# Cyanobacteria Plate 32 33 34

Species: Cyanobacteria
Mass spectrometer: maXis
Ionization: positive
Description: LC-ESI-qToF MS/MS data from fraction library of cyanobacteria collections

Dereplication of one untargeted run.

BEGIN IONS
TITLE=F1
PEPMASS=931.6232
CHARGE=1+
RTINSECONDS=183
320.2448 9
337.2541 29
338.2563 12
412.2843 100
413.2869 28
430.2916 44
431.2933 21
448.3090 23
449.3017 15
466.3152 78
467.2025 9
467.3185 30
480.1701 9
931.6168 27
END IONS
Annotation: Composition C52H87N2O12+; not identified further. Likely class: Steroids and steroid derivatives.
Annotated peaks: 320.2448 C16H34NO5+ | 337.2541 C24H33O+ | 412.2843 C26H38NO3+ | 448.3090 C29H40N2O2+• | 466.3152 C26H44NO6+ | 931.6168 C52H87N2O12+ precursor

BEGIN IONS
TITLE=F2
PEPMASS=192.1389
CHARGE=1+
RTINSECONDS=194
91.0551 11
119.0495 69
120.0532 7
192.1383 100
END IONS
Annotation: Composition C12H18NO+; not identified further. Likely class: Benzene and substituted derivatives.
Annotated peaks: 91.0551 C7H7+ | 119.0495 C8H7O+ loss of C4H11N | 192.1383 C12H18NO+ precursor

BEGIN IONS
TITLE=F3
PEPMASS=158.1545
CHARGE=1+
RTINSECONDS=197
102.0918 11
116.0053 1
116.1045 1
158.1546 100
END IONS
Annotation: Ion C9H20NO+, likely [M+H]+ of C9H19NO; structure open.
Annotated peaks: 102.0918 C5H12NO+ loss of C4H8 | 158.1546 C9H20NO+ precursor
Chance of each structure for C9H19NO [M+H]+: N-(2-methylpropyl)pentanamide, CCCCC(=O)NCC(C)C, p=6% | N,N-dibutylformamide, CCCCN(C=O)CCCC, p=3% | 3-methyl-N-(2-methylpropyl)butanamide, CC(C)CNC(=O)CC(C)C, p=3% | none of these, p=88%

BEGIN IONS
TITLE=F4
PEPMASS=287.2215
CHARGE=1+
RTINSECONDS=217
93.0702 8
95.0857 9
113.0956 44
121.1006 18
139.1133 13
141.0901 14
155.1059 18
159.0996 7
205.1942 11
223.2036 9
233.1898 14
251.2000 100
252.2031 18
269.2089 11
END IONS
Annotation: Ion C16H31O4+, likely [M+H]+ of C16H30O4; structure open. Likely class: Fatty Acyls.
Annotated peaks: 93.0702 C7H9+ | 95.0857 C7H11+ | 113.0956 C7H13O+ | 121.1006 C9H13+ | 141.0901 C8H13O2+ | 155.1059 C9H15O2+ | 205.1942 C15H25+ loss of CH6O4 | 233.1898 C16H25O+ loss of 3 H2O | 251.2000 C16H27O2+ loss of 2 H2O

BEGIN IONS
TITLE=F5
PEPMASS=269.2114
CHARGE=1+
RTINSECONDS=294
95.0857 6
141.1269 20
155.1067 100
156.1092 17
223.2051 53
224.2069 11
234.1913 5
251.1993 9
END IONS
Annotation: Composition C16H29O3+; not identified further.
Annotated peaks: 95.0857 C7H11+ | 141.1269 C9H17O+ | 155.1067 C9H15O2+ | 223.2051 C15H27O+ loss of CH2O2 | 251.1993 C16H27O2+ loss of H2O

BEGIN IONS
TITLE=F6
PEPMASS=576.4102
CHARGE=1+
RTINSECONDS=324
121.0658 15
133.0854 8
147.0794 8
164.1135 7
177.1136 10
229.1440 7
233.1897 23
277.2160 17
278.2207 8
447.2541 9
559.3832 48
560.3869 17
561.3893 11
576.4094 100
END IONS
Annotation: Composition C30H58NO9+; not identified further. Likely class: Benzene and substituted derivatives.
Annotated peaks: 121.0658 C8H9O+ | 133.0854 C6H13O3+ | 147.0794 C10H11O+ | 177.1136 C11H15NO+• | 229.1440 C12H21O4+ | 233.1897 C16H25O+ | 277.2160 C18H29O2+ | 559.3832 C30H55O9+ loss of NH3 | 576.4094 C30H58NO9+ precursor

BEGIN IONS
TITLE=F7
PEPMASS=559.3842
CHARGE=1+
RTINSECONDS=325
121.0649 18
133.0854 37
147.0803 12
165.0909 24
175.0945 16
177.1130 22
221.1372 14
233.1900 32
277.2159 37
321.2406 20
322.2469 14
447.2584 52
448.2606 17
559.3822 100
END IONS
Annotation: Ion C30H55O9+, likely [M+H]+ of C30H54O9; structure open.
Annotated peaks: 121.0649 C8H9O+ | 133.0854 C6H13O3+ | 147.0803 C10H11O+ | 165.0909 C10H13O2+ | 177.1130 C8H17O4+ | 221.1372 C10H21O5+ | 233.1900 C16H25O+ | 277.2159 C18H29O2+ | 321.2406 C20H33O3+ | 447.2584 C22H39O9+ | 559.3822 C30H55O9+ precursor
Chance of each structure for C30H54O9 [M+H]+: Anapoe-X-114, CC(C)(C)CC(C)(C)c1ccc(OCCOCCOCCOCCOCCOCCOCCOCCO)cc1, p=46% | none of these, p=54%

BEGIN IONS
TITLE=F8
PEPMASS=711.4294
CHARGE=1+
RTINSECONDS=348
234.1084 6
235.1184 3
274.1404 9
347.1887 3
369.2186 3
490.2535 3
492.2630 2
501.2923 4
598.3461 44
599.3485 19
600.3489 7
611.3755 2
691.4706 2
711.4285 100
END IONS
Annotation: Ion C37H60N4NaO8+, likely [M+Na]+ of C37H60N4O8; structure open. Likely class: Peptidomimetics.
Annotated peaks: 611.3755 C32H52N4NaO6+ | 711.4285 C37H60N4NaO8+ precursor
Chance of each structure for C37H60N4O8 [M+Na]+: Veraguamide C, C#CCCCC1OC(=O)C(C(C)C)N(C)C(=O)C2CCCN2C(=O)C(C(C)CC)OC(=O)C(C(C)C)N(C)C(=O)C(C(C)C)NC(=O)C1C, p=38% | none of these, p=62%

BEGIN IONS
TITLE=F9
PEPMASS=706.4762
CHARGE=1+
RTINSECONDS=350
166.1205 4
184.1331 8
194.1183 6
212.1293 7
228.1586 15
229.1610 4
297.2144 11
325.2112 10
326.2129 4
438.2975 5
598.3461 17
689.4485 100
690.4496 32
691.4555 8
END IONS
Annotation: Ion C37H64N5O8+, likely [M+NH4]+ of C37H60N4O8; structure open. Likely class: Peptidomimetics.
Annotated peaks: 184.1331 C10H18NO2+ | 194.1183 C11H16NO2+ | 212.1293 C11H18NO3+ | 228.1586 C12H22NO3+ | 297.2144 C11H29N4O5+ | 325.2112 C17H29N2O4+ | 689.4485 C37H61N4O8+ loss of NH3

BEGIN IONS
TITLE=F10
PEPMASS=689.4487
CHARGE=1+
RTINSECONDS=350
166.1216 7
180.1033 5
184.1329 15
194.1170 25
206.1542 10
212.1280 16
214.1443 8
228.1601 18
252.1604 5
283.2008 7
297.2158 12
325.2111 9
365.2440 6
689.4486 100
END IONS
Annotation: Ion C37H61N4O8+, likely [M+H]+ of C37H60N4O8; structure open. Likely class: Peptidomimetics.
Annotated peaks: 184.1329 C10H18NO2+ | 194.1170 C11H16NO2+ | 206.1542 C13H20NO+ | 212.1280 C11H18NO3+ | 214.1443 C11H20NO3+ | 228.1601 C12H22NO3+ | 252.1604 C14H22NO3+ | 283.2008 C15H27N2O3+ | 297.2158 C16H29N2O3+ | 325.2111 C17H29N2O4+ | 365.2440 C20H33N2O4+ | 689.4486 C37H61N4O8+ precursor
Chance of each structure for C37H60N4O8 [M+H]+: Veraguamide C, C#CCCCC1OC(=O)C(C(C)C)N(C)C(=O)C2CCCN2C(=O)C(C(C)CC)OC(=O)C(C(C)C)N(C)C(=O)C(C(C)C)NC(=O)C1C, p=18% | none of these, p=82%

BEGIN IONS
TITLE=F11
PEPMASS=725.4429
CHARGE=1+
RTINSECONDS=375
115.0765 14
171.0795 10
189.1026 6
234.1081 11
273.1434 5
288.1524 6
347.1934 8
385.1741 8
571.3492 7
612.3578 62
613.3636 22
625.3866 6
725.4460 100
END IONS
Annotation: Ion C38H62N4NaO8+, likely [M+Na]+ of C38H62N4O8; structure open. Likely class: Peptidomimetics.
Annotated peaks: 171.0795 C12H11O+ | 189.1026 C11H13N2O+ | 234.1081 C8H16N3O5+ | 288.1524 C10H23N3NaO5+ | 612.3578 C32H51N3NaO7+ | 625.3866 C36H53N2O7+ | 725.4460 C38H62N4NaO8+ precursor
Chance of each structure for C38H62N4O8 [M+Na]+: C#CCCCC1OC(=O)C(C(C)C)N(C)C(=O)C2CCCN2C(=O)C(C(C)CC)OC(=O)C(C(C)CC)N(C)C(=O)C(C(C)C)NC(=O)C1C (in silico), p=7% | C#CCCCCC1OC(=O)C(C(C)C)N(C)C(=O)C2CCCN2C(=O)C(C(C)CC)OC(=O)C(C(C)C)N(C)C(=O)C(C(C)C)NC(=O)C1C (in silico), p=6% | none of these, p=87%

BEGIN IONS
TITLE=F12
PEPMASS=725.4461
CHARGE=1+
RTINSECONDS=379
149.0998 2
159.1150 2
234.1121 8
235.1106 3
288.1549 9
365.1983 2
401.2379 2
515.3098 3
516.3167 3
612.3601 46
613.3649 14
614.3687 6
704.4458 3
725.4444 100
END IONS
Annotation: Ion C38H62N4NaO8+, likely [M+Na]+ of C38H62N4O8; structure open. Likely class: Peptidomimetics.
Annotated peaks: 234.1121 C13H16NO3+ | 725.4444 C38H62N4NaO8+ precursor
Chance of each structure for C38H62N4O8 [M+Na]+: C#CCCCC1OC(=O)C(C(C)C)N(C)C(=O)C2CCCN2C(=O)C(C(C)CC)OC(=O)C(C(C)CC)N(C)C(=O)C(C(C)C)NC(=O)C1C (in silico), p=7% | C#CCCCCC1OC(=O)C(C(C)C)N(C)C(=O)C2CCCN2C(=O)C(C(C)CC)OC(=O)C(C(C)C)N(C)C(=O)C(C(C)C)NC(=O)C1C (in silico), p=6% | none of these, p=87%

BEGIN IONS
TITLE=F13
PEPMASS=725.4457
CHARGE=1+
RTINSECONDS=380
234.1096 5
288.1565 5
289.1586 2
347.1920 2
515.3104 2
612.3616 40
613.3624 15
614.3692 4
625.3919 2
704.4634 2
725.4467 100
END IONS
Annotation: Ion C38H62N4NaO8+, likely [M+Na]+ of C38H62N4O8; structure open. Likely class: Peptidomimetics.
Chance of each structure for C38H62N4O8 [M+Na]+: C#CCCCC1OC(=O)C(C(C)C)N(C)C(=O)C2CCCN2C(=O)C(C(C)CC)OC(=O)C(C(C)CC)N(C)C(=O)C(C(C)C)NC(=O)C1C (in silico), p=7% | C#CCCCCC1OC(=O)C(C(C)C)N(C)C(=O)C2CCCN2C(=O)C(C(C)CC)OC(=O)C(C(C)C)N(C)C(=O)C(C(C)C)NC(=O)C1C (in silico), p=6% | none of these, p=87%

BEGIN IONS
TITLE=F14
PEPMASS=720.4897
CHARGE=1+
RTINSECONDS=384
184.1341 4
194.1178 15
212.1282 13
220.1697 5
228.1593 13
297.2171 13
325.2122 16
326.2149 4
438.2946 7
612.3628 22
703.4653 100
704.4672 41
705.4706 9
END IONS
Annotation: Ion C38H66N5O8+, likely [M+NH4]+ of C38H62N4O8; structure open. Likely class: Peptidomimetics.
Annotated peaks: 184.1341 C10H18NO2+ | 194.1178 C11H16NO2+ | 212.1282 C11H18NO3+ | 220.1697 C14H22NO+ | 228.1593 C12H22NO3+ | 297.2171 C16H29N2O3+ | 325.2122 C17H29N2O4+ | 703.4653 C38H63N4O8+ loss of NH3

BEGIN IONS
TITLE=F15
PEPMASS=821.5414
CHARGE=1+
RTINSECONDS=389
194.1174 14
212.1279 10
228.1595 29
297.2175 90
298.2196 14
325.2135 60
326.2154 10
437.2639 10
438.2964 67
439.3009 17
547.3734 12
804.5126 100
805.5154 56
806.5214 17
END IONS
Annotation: Ion C42H73N6O10+, likely [M+NH4]+ of C42H69N5O10; structure open. Likely class: Peptidomimetics.
Annotated peaks: 194.1174 C11H16NO2+ | 212.1279 C11H18NO3+ | 228.1595 C12H22NO3+ | 297.2175 C16H29N2O3+ | 438.2964 C23H40N3O5+ | 804.5126 C42H70N5O10+ loss of NH3 | 805.5154 C42H71N5O10+•

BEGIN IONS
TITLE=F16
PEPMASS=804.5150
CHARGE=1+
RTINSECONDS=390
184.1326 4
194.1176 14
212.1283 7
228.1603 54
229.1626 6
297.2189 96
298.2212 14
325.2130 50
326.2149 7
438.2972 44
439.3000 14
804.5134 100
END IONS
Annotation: Ion C42H70N5O10+, likely [M+H]+ of C42H69N5O10; structure open. Likely class: Peptidomimetics.
Annotated peaks: 184.1326 C10H18NO2+ | 194.1176 C11H16NO2+ | 212.1283 C11H18NO3+ | 228.1603 C12H22NO3+ | 297.2189 C16H29N2O3+ | 325.2130 C17H29N2O4+ | 804.5134 C42H70N5O10+ precursor
Chance of each structure for C42H69N5O10 [M+H]+: Viequeamide a, C#CCCCC1OC(=O)C(C(C)O)N=C(O)C(C(C)C)N(C)C(=O)C2CCCN2C(=O)C(C(C)CC)OC(=O)C(C(C)C)N(C)C(=O)C(C(C)C)N=C(O)C1(C)C, p=44% | C#CCCCC1OC(=O)C(CC)NC(=O)C(C(C)C)N(C)C(=O)C2CCCN2C(=O)C(C(C)CC)OC(=O)C(C(C)C)N(C)C(=O)C(C(C)C)NC(=O)C1(C)CO (in silico), p=5% | none of these, p=51%

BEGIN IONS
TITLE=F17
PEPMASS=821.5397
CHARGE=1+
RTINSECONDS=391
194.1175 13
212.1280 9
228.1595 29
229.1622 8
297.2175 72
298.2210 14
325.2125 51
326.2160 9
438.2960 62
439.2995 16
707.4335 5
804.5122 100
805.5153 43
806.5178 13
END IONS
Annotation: Ion C42H73N6O10+, likely [M+NH4]+ of C42H69N5O10; structure open. Likely class: Peptidomimetics.
Annotated peaks: 194.1175 C11H16NO2+ | 212.1280 C11H18NO3+ | 228.1595 C12H22NO3+ | 297.2175 C16H29N2O3+ | 438.2960 C23H40N3O5+ | 804.5122 C42H70N5O10+ loss of NH3

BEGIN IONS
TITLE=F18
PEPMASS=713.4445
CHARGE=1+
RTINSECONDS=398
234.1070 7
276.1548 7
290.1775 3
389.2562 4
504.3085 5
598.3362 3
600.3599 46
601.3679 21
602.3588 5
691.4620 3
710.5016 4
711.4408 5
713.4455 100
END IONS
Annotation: Ion C37H62N4NaO8+, likely [M+Na]+ of C37H62N4O8; structure open.
Annotated peaks: 276.1548 C11H22N3O5+ | 598.3362 C32H49NNaO8+ | 601.3679 C33H54NaO8+
Chance of each structure for C37H62N4O8 [M+Na]+: Veraguamide G, C=CCCCC1OC(=O)C(C(C)C)N(C)C(=O)C2CCCN2C(=O)C(C(C)CC)OC(=O)C(C(C)C)N(C)C(=O)C(C(C)C)N=C(O)C1C, p=32% | C=CCCCCC1OC(=O)C(C(C)C)N(C)C(=O)C2CCCN2C(=O)C(C(C)CC)OC(=O)C(C(C)C)NC(=O)C(C(C)C)NC(=O)C1C (in silico), p=5% | none of these, p=63%

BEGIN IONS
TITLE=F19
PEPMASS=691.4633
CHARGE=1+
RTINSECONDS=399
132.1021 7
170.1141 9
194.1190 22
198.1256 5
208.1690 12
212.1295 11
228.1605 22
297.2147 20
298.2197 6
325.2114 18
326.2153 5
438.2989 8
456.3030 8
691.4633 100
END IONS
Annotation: Ion C37H63N4O8+, likely [M+H]+ of C37H62N4O8; structure open. Likely class: Peptidomimetics.
Annotated peaks: 132.1021 C6H14NO2+ | 208.1690 C13H22NO+ | 212.1295 C11H18NO3+ | 228.1605 C12H22NO3+ | 297.2147 C11H29N4O5+ | 325.2114 C17H29N2O4+ | 691.4633 C37H63N4O8+ precursor

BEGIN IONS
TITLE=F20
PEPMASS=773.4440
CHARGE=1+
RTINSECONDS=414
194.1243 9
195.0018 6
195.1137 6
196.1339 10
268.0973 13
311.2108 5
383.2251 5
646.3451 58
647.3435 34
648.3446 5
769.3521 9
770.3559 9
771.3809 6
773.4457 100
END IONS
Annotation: Ion C42H62N4NaO8+, likely [M+Na]+ of C42H62N4O8; structure open.
Annotated peaks: 195.0018 C5H4N2NaO5+ | 196.1339 C11H18NO2+ | 268.0973 C16H14NO3+ | 773.4457 C42H62N4NaO8+ precursor
Chance of each structure for C42H62N4O8 [M+Na]+: C#CCCCC1OC(=O)C(C(C)CC)N(C)C(=O)C2CCCN2C(=O)C(Cc2ccccc2)OC(=O)C(C(C)CC)N(C)C(=O)C(C(C)C)NC(=O)C1C (in silico), p=22% | none of these, p=78%
